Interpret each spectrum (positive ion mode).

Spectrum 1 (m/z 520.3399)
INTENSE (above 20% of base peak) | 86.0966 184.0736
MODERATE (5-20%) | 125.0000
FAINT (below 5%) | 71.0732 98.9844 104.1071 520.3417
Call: Fragments: 184.0736 C5H15NO4P+, 86.0966 C5H12N+. LPC 18:2, C26H50NO7P, [M+H]+; lysophosphatidylcholine by its class-specific fragments. Double-bond position and branching are not determined. Observed at 12.0 min.

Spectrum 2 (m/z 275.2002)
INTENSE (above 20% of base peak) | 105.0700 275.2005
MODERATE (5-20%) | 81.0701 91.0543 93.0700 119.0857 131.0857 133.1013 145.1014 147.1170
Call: Ion formula C18H27O2+; adduct and structure open. Likely class: Fatty Acyls. Confidence 1.00. Observed at 11.8 min.

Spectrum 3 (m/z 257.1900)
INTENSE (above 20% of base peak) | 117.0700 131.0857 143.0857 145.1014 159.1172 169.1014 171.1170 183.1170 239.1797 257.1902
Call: Peaks explained: 239.1797 C18H23+, 171.1170 C13H15+, 145.1014 C11H13+, 131.0857 C10H11+. Ion formula C18H25O+; adduct and structure open. Confidence 1.00. Observed at 12.1 min.

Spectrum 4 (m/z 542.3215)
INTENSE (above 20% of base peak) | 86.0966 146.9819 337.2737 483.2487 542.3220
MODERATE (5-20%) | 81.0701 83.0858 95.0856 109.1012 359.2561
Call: Peaks explained: 483.2487 C23H41NaO7P+, 337.2737 C21H37O3+, 146.9819 C2H5NaO4P+, 86.0966 C5H12N+. C26H50NNaO7P+; most likely C26H50NO7P as [M+Na]+. No structure assigned. Likely class: Glycerophospholipids. Confidence 0.98. Observed at 12.0 min.

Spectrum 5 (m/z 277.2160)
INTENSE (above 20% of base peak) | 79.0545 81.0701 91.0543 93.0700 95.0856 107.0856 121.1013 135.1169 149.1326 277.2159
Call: Ion formula C18H29O2+; adduct and structure open. Confidence 1.00. Observed at 12.0 min.

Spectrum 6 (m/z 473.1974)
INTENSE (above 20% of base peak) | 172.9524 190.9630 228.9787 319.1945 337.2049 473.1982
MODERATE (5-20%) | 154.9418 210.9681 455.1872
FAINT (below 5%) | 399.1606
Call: Unknown. Observed at 11.9 min.

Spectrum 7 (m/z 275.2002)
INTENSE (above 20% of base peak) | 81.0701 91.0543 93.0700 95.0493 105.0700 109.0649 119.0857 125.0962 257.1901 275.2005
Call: Fragment formulas: 257.1901 C18H25O+, 125.0962 C8H13O+, 81.0701 C6H9+. Ion formula C18H27O2+; adduct and structure open. Likely class: Fatty Acyls. Confidence 1.00. Observed at 12.0 min.

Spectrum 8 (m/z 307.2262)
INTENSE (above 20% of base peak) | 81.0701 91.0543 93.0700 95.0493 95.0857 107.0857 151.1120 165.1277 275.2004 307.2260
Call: Main product ions: 275.2004 C18H27O2+, 151.1120 C10H15O+, 95.0493 C6H7O+. Ion formula C19H31O3+; adduct and structure open. Confidence 1.00. Observed at 12.0 min.

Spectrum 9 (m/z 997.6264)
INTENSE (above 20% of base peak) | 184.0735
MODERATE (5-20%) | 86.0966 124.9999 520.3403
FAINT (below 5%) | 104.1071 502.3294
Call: No annotation. Observed at 12.0 min.

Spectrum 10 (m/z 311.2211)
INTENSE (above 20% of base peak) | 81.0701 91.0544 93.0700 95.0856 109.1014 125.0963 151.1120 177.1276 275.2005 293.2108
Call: Ion formula C18H31O4+; adduct and structure open. Confidence 0.92. Observed at 12.0 min.

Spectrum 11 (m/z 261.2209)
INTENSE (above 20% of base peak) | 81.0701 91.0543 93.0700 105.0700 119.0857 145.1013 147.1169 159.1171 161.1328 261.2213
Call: Ion formula C18H29O+; adduct and structure open. Confidence 1.00. Observed at 11.9 min.

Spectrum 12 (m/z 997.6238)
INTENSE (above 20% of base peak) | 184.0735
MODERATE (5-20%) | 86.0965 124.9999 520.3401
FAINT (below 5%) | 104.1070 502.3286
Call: Unknown. Observed at 12.0 min.

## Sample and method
Source: Solanum lycopersicum
Instrument: Q Exactive
Sample metadata: method: Scherzo column, positive ESI, Q Exactive; material: Locular Tissue; extract: methanol-water (1:1)
Project: Tomato Endophyte Positive Mode
